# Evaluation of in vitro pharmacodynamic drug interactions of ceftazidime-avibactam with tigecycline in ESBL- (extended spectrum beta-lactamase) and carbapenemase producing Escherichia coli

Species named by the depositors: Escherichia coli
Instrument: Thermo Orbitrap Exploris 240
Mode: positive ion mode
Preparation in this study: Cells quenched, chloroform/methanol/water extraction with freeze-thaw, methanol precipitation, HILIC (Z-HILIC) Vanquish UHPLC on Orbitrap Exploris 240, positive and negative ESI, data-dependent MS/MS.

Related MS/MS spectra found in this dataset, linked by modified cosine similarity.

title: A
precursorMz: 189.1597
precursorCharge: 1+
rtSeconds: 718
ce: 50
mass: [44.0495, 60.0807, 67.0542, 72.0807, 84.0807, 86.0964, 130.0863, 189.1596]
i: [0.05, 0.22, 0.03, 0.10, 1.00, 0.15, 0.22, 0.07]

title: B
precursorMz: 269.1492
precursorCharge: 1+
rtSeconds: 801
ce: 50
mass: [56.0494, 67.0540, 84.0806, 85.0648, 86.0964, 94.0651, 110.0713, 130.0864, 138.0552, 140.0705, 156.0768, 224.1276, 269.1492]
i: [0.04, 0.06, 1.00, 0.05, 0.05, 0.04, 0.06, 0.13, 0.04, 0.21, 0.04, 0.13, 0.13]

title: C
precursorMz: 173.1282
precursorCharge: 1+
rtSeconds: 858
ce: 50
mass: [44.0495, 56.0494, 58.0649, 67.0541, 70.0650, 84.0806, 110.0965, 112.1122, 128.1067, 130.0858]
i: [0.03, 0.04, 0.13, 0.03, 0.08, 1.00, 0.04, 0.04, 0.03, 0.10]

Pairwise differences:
A - C: 16.0315 (+CH4)
B - A: 79.9895 (+C4O2)

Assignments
A: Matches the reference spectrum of Nepsilon,nepsilon,nepsilon-trimethyllysine. Formula C9H20N2O2, ion [M+H]+, structure [O-]C(=O)C(N)CCCC[N+](C)(C)C.
C: Main product ions: 130.0858 C6H12NO2+, 84.0806 C5H10N+, 70.0650 C4H8N+. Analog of N-Methyllysine (CNCCCCC(N)C(=O)O); mass difference +12.0000, +C. Formula C8H16N2O2, [M+H]+. Treat the relationship as a lead only.
B: Ion C13H21N2O4+, likely [M+H]+ of C13H20N2O4; structure open.
